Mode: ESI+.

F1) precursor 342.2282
57.0343(16) C3H5O+; 60.0452(19); 67.0550(19) C5H7+; 81.0705(19) C6H9+; 83.0862(11) C6H11+; 93.0705(10) C7H9+; 95.0862(21) C7H11+; 105.0704(9) C8H9+; 106.0507(72); 109.1017(18) C8H13+; 139.0758(65) C8H11O2+; 240.2328(100) C15H30NO+ (C3H2O4 lost); 307.1917(35) C18H27O4+ (H2O + NH3 lost); 325.2012(20)
Result: Best ion formula, uncertain: C18H32NO5+. tR 20.2 min.

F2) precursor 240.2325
57.0709(9) C4H9+ (C11H21NO lost); 71.0864(8) C5H11+ (C10H19NO lost); 81.0708(5) C6H9+ (C9H21NO lost); 83.0862(4) C6H11+ (C9H19NO lost); 85.1018(4) C6H13+ (C9H17NO lost); 93.0374(4); 95.0863(9) C7H11+ (C8H19NO lost); 96.0814(5) C6H10N+ (C9H20O lost); 109.1018(6) C8H13+ (C7H17NO lost); 183.1749(6) C12H23O+ (C3H7N lost); 205.0979(4); 223.1083(7); 223.1460(4); 240.2329(100) C15H30NO+ precursor
Result: Composition C15H30NO+; not identified further. tR 19.5 min.

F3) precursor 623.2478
69.0344(10) C4H5O+; 141.0912(11) C8H13O2+; 189.0529(23) C9H10NaO3+; 201.0527(2) C10H10NaO3+; 202.0602(5) C10H11NaO3+•; 215.0681(15) C11H12NaO3+; 216.0762(24) C11H13NaO3+•; 229.0842(10) C12H14NaO3+; 233.0791(8) C11H14NaO4+; 399.1436(8) C20H24NaO7+; 413.1582(21) C21H26NaO7+; 414.1636(4); 426.1669(4) C22H27NaO7+•; 623.2479(100) C32H40NaO11+ precursor
Result: Ion C32H40NaO11+, likely [M+Na]+ of C32H40O11; structure open. tR 19.6 min.

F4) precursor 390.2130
55.0550(6) C4H7+; 57.0707(8) C4H9+; 71.0864(14) C5H11+; 83.0499(13) C5H7O+; 101.0605(25) C5H9O2+; 111.0447(36) C6H7O2+; 129.0553(32) C6H9O3+; 149.0239(100) C8H5O3+; 167.0345(16) C8H7O4+; 169.0864(8) C9H13O3+; 187.0972(44) C9H15O4+; 331.0955(6); 373.1870(75) C18H29O8+ (NH3 lost); 374.1904(21)
Result: Ion C18H32NO8+, likely [M+NH4]+ of C18H28O8; structure open. tR 19.6 min.

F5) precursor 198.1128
55.0551(2); 72.0453(7) C3H6NO+ (C7H10O2 lost); 74.0972(100) C4H12N+ (C6H4O3 lost); 75.1006(3); 83.0862(7) C6H11+ (C4H5NO3 lost); 100.0764(33) C5H10NO+ (C5H6O2 lost); 109.0767(6); 117.1028(2); 121.0770(4); 135.0916(4); 146.9613(3); 163.0872(8); 181.0975(5); 182.0815(4)
Result: Composition C10H16NO3+; not identified further. tR 19.7 min.

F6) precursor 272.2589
57.0708(9) C4H9+; 58.0661(27) C3H8N+; 59.0693(1); 71.0864(6) C5H11+; 85.1019(2) C6H13+ (C10H21NO2 lost); 102.0558(1); 104.0713(30) C4H10NO2+ (C12H24 lost); 105.0745(1); 254.2488(1); 272.2592(100) C16H34NO2+ precursor
Result: Ion C16H34NO2+, likely [M+H]+ of C16H33NO2; structure open. Class: Carboxylic acids and derivatives. tR 20.0 min.
Structure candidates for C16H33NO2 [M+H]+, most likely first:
  2-(Dodecyldimethylammonio)acetate, CCCCCCCCCCCC[N+](C)(C)CC(=O)[O-] (0.61)
  something else (0.39)

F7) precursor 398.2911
56.0503(14) C3H6N+; 67.0549(4) C5H7+; 74.0609(45) C3H8NO+; 80.9483(4); 81.0706(6) C6H9+; 93.0702(4) C7H9+; 95.0862(7) C7H11+; 102.0556(49) C4H8NO2+; 120.0662(100) C4H10NO3+; 121.1012(6) C9H13+; 261.2200(4); 357.2021(6); 380.2810(18) C22H38NO4+ (H2O lost); 381.2836(4)
Result: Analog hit: FA 18:1 amide of homoserine | [M+H]+ | delta +13.9793 | +O -H2. So [M+H]+ of C22H39NO5. Probably CH2 oxidized to a carbonyl; the site is not known. Treat the relationship as a lead only. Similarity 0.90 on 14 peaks. tR 20.5 min.

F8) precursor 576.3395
67.0552(32) C5H7+; 69.0342(23) C4H5O+; 73.0290(28) C3H5O2+; 81.0707(66) C6H9+; 85.0292(72) C4H5O2+; 95.0862(70) C7H11+; 101.0240(100) C4H5O3+; 109.1020(31) C8H13+; 123.1171(23) C9H15+; 127.0395(44) C6H7O3+; 145.0498(25) C6H9O4+; 279.2328(55) C18H31O2+; 297.2434(75) C18H33O3+; 523.2903(23)
Result: Ion C28H50NO11+, likely [M+NH4]+ of C28H46O11; structure open. tR 20.2 min.

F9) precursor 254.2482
57.0707(4) C4H9+ (C12H23NO lost); 58.0659(3) C3H8N+ (C13H24O lost); 70.0659(4) C4H8N+ (C12H24O lost); 71.0864(4) C5H11+ (C11H21NO lost); 81.0704(3) C6H9+ (C10H23NO lost); 86.0608(17) C4H8NO+ (C12H24 lost); 95.0860(4) C7H11+ (C9H21NO lost); 98.9848(4); 100.0765(30) C5H10NO+ (C11H22 lost); 109.1014(3) C8H13+ (C8H19NO lost); 219.1135(3); 227.0708(4); 237.1235(3); 254.2486(100) C16H32NO+ precursor
Result: Composition C16H32NO+; not identified further. tR 20.1 min.

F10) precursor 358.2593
74.0608(11) C3H8NO+; 81.0705(12) C6H9+; 95.0862(15) C7H11+; 102.0558(11) C4H8NO2+; 109.1018(8) C8H13+; 120.0661(14) C4H10NO3+; 137.0599(51) C8H9O2+; 236.8897(8); 277.1807(54) C17H25O3+ (C2H11NO2 lost); 277.2165(8); 295.1909(100) C17H27O4+ (C2H9NO lost); 295.2273(27) C18H31O3+ (CH5NO2 lost); 296.1952(25); 358.2584(32) C19H36NO5+ precursor
Result: Composition C19H36NO5+; not identified further. tR 19.4 min.

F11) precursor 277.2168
67.0550(19) C5H7+; 69.0708(10) C5H9+; 79.0550(24) C6H7+ (C12H22O2 lost); 81.0707(23) C6H9+ (C12H20O2 lost); 91.0548(9) C7H7+ (C11H22O2 lost); 93.0706(40) C7H9+ (C11H20O2 lost); 95.0864(22) C7H11+ (C11H18O2 lost); 107.0861(30) C8H11+ (C10H18O2 lost); 109.1016(12) C8H13+ (C10H16O2 lost); 121.1017(21) C9H13+ (C9H16O2 lost); 135.1173(26) C10H15+ (C8H14O2 lost); 149.1332(13) C11H17+ (C7H12O2 lost); 259.2070(11) C18H27O+ (H2O lost); 277.2170(100) C18H29O2+ precursor
Result: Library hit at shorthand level: FA 18:3;O | C18H30O3 | [M+H-H2O]+. tR 19.9 min.

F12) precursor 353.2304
103.0764(1); 335.2202(16) C18H32NaO4+ (H2O lost); 335.2561(1); 336.2238(4); 353.2307(100) C18H34NaO5+ precursor
Result: Composition C18H34NaO5+; not identified further. tR 19.8 min.

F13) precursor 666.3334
69.0343(100) C4H5O+; 87.0447(18) C4H7O2+; 131.0082(6); 149.0189(11); 155.0707(35) C8H11O3+; 259.1176(16); 277.1287(6) C12H21O7+; 345.1561(19) C16H25O8+; 346.1599(5); 363.1660(5) C16H27O9+; 431.1916(15); 449.2051(6) C20H33O11+; 517.2269(6); 666.3348(98) C30H52NO15+ precursor
Result: Ion C30H52NO15+, likely [M+NH4]+ of C30H48O15; structure open. Class: Carboxylic acids and derivatives. tR 19.4 min.
Structure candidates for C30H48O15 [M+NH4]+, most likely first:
  CCOC(=O)CC(C)OC(=O)CC(C)OC(=O)CC(C)OC(=O)CC(C)OC(=O)CC(C)OC(=O)CC(C)OC(=O)CC(C)O (in silico) (0.22)
  something else (0.78)

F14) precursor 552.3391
69.0342(18) C4H5O+; 81.0342(13) C5H5O+; 85.0292(75) C4H5O2+; 97.0290(20) C5H5O2+; 101.0241(100) C4H5O3+; 109.0290(29) C6H5O2+; 119.0349(34) C4H7O4+; 127.0393(41) C6H7O3+; 145.0500(23) C6H9O4+; 237.2219(7) C16H29O+; 245.0658(12); 255.2325(91) C16H31O2+; 256.2368(11); 263.0773(47) C10H15O8+
Result: Ion C26H50NO11+, likely [M+NH4]+ of C26H46O11; structure open. tR 20.1 min.

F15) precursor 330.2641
67.0551(18) C5H7+; 69.0706(14) C5H9+; 81.0706(31) C6H9+; 93.0704(19) C7H9+; 95.0862(23) C7H11+; 97.1017(17) C7H13+; 98.9849(93); 109.1016(15) C8H13+; 121.1016(15) C9H13+; 125.0962(16) C8H13O+; 277.2175(20) C18H29O2+ (2 H2O + NH3 lost); 295.2274(100) C18H31O3+ (H2O + NH3 lost); 296.2309(23); 313.2376(16)
Result: Ion C18H36NO4+, likely [M+NH4]+ of C18H32O4; structure open. tR 19.7 min.

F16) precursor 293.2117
67.0551(19) C5H7+; 71.0864(22) C5H11+; 81.0343(12) C5H5O+; 81.0707(16) C6H9+; 91.0550(17) C7H7+; 93.0706(14) C7H9+; 95.0499(20) C6H7O+ (C12H22O2 lost); 95.0863(27) C7H11+ (C11H18O3 lost); 99.0812(20) C6H11O+ (C12H18O2 lost); 109.1019(15) C8H13+ (C10H16O3 lost); 151.1122(85) C10H15O+ (C8H14O2 lost); 177.1281(12) C12H17O+ (C6H12O2 lost); 275.2013(20) C18H27O2+ (H2O lost); 293.2118(100) C18H29O3+ precursor
Result: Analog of FA 18:3;O; mass difference -2.0157, -H2. Ion C18H29O3+, neutral C18H28O3. Treat the relationship as a lead only. tR 20.3 min.

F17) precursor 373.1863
55.0552(18) C4H7+; 83.0499(37) C5H7O+; 95.0863(7) C7H11+; 101.0604(60) C5H9O2+; 107.0499(7) C7H7O+; 111.0447(65) C6H7O2+; 129.0552(78) C6H9O3+; 141.0917(6) C8H13O2+; 147.0659(13) C6H11O4+; 169.0867(10) C9H13O3+; 187.0972(82) C9H15O4+ (C9H14O4 lost); 188.1005(9); 227.1283(6) C12H19O4+ (C6H10O4 lost); 373.1871(100) C18H29O8+ precursor
Result: Composition C18H29O8+; not identified further. tR 19.6 min.

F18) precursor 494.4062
57.0706(2) C4H9+; 70.0659(13) C4H8N+; 72.0816(3) C4H10N+; 84.0815(3) C5H10N+; 86.0972(2) C5H12N+; 89.0604(7); 114.0918(8) C6H12NO+; 176.1288(2) C8H18NO3+; 190.1444(2) C9H20NO3+; 344.3170(40) C20H42NO3+ (C6H14O4 lost); 345.3210(7); 388.3439(24) C22H46NO4+ (C4H10O3 lost); 389.3474(2); 494.4069(100) C26H56NO7+ precursor
Result: Ion C26H56NO7+, likely [M+H]+ of C26H55NO7; structure open. tR 20.3 min.
Structure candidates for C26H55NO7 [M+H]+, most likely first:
  CCCCCCCCCCCCN(CCOCCOCCO)CCOCCOCCOCCO (in silico) (0.22)
  something else (0.78)

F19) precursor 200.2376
55.0550(1) C4H7+ (C9H23N lost); 57.0708(12) C4H9+ (C9H21N lost); 71.0864(10) C5H11+ (C8H19N lost); 74.0972(6) C4H12N+ (C9H18 lost); 75.1004(3); 85.1020(4) C6H13+ (C7H17N lost); 95.0610(2); 100.0762(2); 114.0555(2); 123.0559(5); 126.0917(2); 165.0664(1); 183.0776(2); 200.2378(100) C13H30N+ precursor
Result: Composition C13H30N+; not identified further. Class: Organonitrogen compounds. tR 20.2 min.

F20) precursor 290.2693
56.0504(6) C3H6N+; 57.0708(5) C4H9+; 60.0453(15) C2H6NO+; 74.0609(8) C3H8NO+; 88.0764(24) C4H10NO+; 93.0706(5) C7H9+ (C9H27NO3 lost); 95.0862(4) C7H11+ (C9H25NO3 lost); 118.0868(5) C5H12NO2+ (C11H24O lost); 122.0818(6) C4H12NO3+ (C12H24 lost); 242.2485(31) C15H32NO+ (CH4O2 lost); 243.2519(8); 272.2592(4) C16H34NO2+ (H2O lost); 273.1860(6); 290.2698(100) C16H36NO3+ precursor
Result: Composition C16H36NO3+; not identified further. tR 19.8 min.
Structure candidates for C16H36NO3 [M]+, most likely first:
  dodecyl-hydroxy-bis(2-hydroxyethyl)azanium, CCCCCCCCCCCC[N+](O)(CCO)CCO (0.30)
  something else (0.70)

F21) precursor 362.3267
57.0708(5) C4H9+; 70.0660(15) C4H8N+; 71.0864(3) C5H11+; 88.0764(27) C4H10NO+; 102.0920(18) C5H12NO+; 256.2642(73) C16H34NO+ (C4H10O3 lost); 257.2675(15); 344.3166(6); 345.3180(2); 362.3274(100) C20H44NO4+ precursor
Result: Ion C20H44NO4+, likely [M+H]+ of C20H43NO4; structure open. tR 19.7 min.
Structure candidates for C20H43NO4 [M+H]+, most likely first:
  CCCCCCCCCCCCN(CCO)CCOCCOCCO (in silico) (0.15)
  CCCCCCCCCCCCN(CCOCCO)CCOCCO (0.06)
  something else (0.79)

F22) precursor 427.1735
52.0453(1); 88.0761(2); 91.0546(2) C7H7+; 96.9228(2); 97.1021(2) C7H13+; 157.0651(2) C11H9O+; 216.0762(26) C11H13NaO3+•; 217.0799(3); 346.2964(2); 427.1742(100) C22H28NaO7+ precursor
Result: Ion C22H28NaO7+, likely [M+Na]+ of C22H28O7; structure open. tR 19.6 min.
Structure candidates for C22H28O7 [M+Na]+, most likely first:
  C=CCc1cc(OC)c(OC(C)C(O)c2cc(OC)c(O)c(OC)c2)c(OC)c1 (0.12)
  C=CCc1cc(OC)c(OC(C)C(O)c2cc(O)c(OC)c(OC)c2)c(OC)c1 (0.06)
  COCC=Cc1ccc(OC(COC)C(O)c2ccc(O)c(OC)c2)c(OC)c1 (0.03)
  something else (0.79)

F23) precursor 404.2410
54.0487(2); 62.9825(3); 64.9199(2); 64.9594(2); 80.9486(2); 118.0527(2); 128.0323(11) C3H7NNaO3+; 144.1740(2); 237.0900(2); 333.2027(3); 374.2291(3); 386.2315(56) C21H33NNaO4+ (H2O lost); 387.2324(11); 404.2416(100) C21H35NNaO5+ precursor
Result: Ion C21H35NNaO5+, likely [M+Na]+ of C21H35NO5; structure open. tR 19.8 min.

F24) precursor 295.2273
57.0708(67) C4H9+; 67.0551(48) C5H7+; 69.0707(51) C5H9+; 79.0550(32) C6H7+; 81.0707(66) C6H9+; 85.0656(68); 93.0706(50) C7H9+; 95.0863(71) C7H11+; 107.0862(34) C8H11+ (C10H20O3 lost); 109.1019(31) C8H13+ (C10H18O3 lost); 121.1018(34) C9H13+ (C9H18O3 lost); 137.0966(73) C9H13O+ (C9H18O2 lost); 259.2066(28); 277.2171(100) C18H29O2+ (H2O lost)
Result: Level 3: C18H30O3 | [M+H]+ | FA 18:3;O or isomer. Belongs to fatty acid. tR 20.1 min.

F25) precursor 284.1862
67.0550(19) C5H7+; 79.0550(12) C6H7+; 81.0707(26) C6H9+; 90.0557(100) C3H8NO2+ (C12H18O2 lost); 93.0709(23) C7H9+ (C8H17NO4 lost); 95.0861(16) C7H11+ (C8H15NO4 lost); 107.0858(16) C8H11+ (C7H15NO4 lost); 114.9618(13); 135.0445(44) C8H7O2+ (C7H19NO2 lost); 149.1327(17) C11H17+ (C4H9NO4 lost); 238.1805(23) C14H24NO2+ (CH2O2 lost); 240.2323(18); 266.1758(14) C15H24NO3+ (H2O lost); 284.1865(16) C15H26NO4+ precursor
Result: Composition C15H26NO4+; not identified further. Class: Carboxylic acids and derivatives. tR 20.5 min.

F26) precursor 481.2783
67.0549(4) C5H7+; 73.1066(3); 200.9720(4); 203.0533(100) C6H12NaO6+; 204.0573(4); 248.1449(4); 266.8500(4); 276.1402(4); 301.2158(5) C18H30NaO2+ (C6H12O6 lost); 481.2809(94) C24H42NaO8+ precursor
Result: Ion C24H42NaO8+, likely [M+Na]+ of C24H42O8; structure open. tR 20.1 min.

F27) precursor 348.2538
79.0548(18) C6H7+; 81.0704(23) C6H9+; 90.0557(100) C3H8NO2+; 91.0549(25) C7H7+; 93.0705(26) C7H9+; 105.0706(22) C8H9+; 107.0861(18) C8H11+; 119.0860(33) C9H11+; 147.1169(19) C11H15+; 161.1326(20) C12H17+ (C9H17NO3 lost); 175.1485(20) C13H19+ (C8H15NO3 lost); 241.1961(10) C18H25+ (C3H9NO3 lost); 259.2061(35) C18H27O+ (C3H7NO2 lost); 348.2546(96) C21H34NO3+ precursor
Result: Composition C21H34NO3+; not identified further. Class: Carboxylic acids and derivatives. tR 20.0 min.

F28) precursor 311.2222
67.0551(35) C5H7+; 71.0864(40) C5H11+; 73.0292(21) C3H5O2+; 81.0707(20) C6H9+; 93.0706(19) C7H9+; 95.0862(17) C7H11+; 99.0812(26) C6H11O+; 109.1018(34) C8H13+; 139.1122(50) C9H15O+ (C9H16O3 lost); 173.1179(20); 275.2011(22); 293.2119(100) C18H29O3+ (H2O lost); 294.2155(21); 311.2222(84) C18H31O4+ precursor
Result: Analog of FA 18:3;O; mass difference +15.9949, +O. Formula C18H30O4, [M+H]+. Treat the relationship as a lead only. tR 20.1 min.

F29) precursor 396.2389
60.0454(46) C2H6NO+; 67.0551(24) C5H7+; 79.0549(13) C6H7+; 93.0706(13) C7H9+; 106.0507(23) C3H8NO3+; 107.0863(22) C8H11+; 125.0966(14) C8H13O+; 165.0916(100) C10H13O2+; 194.1180(38) C11H16NO2+; 212.1290(30) C11H18NO3+ (C10H16O3 lost); 258.1346(63) C12H20NO5+ (C9H14O lost); 291.1962(65) C18H27O3+ (C3H7NO3 lost); 292.1994(13); 378.2286(39) C21H32NO5+ (H2O lost)
Result: Composition C21H34NO6+; not identified further. tR 20.7 min.

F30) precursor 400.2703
60.0454(52) C2H6NO+; 71.0864(9) C5H11+; 73.0293(12) C3H5O2+; 88.0400(15) C3H6NO2+; 95.0862(9) C7H11+; 106.0506(100) C3H8NO3+; 151.1125(12) C10H15O+; 277.2173(28) C18H29O2+ (C3H9NO4 lost); 295.2276(41) C18H31O3+ (C3H7NO3 lost); 296.2296(9); 364.2498(11) C21H34NO4+ (2 H2O lost); 382.2599(76) C21H36NO5+ (H2O lost); 383.2624(17); 400.2698(17) C21H38NO6+ precursor
Result: Composition C21H38NO6+; not identified further. tR 19.5 min.

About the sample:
Species: Cyrtopodium glutiniferum
Mass spectrometer: Q Exactive Plus
Preparation in this study: Orchid extracts analysed on a Q Exactive Plus mass spectrometer.
Study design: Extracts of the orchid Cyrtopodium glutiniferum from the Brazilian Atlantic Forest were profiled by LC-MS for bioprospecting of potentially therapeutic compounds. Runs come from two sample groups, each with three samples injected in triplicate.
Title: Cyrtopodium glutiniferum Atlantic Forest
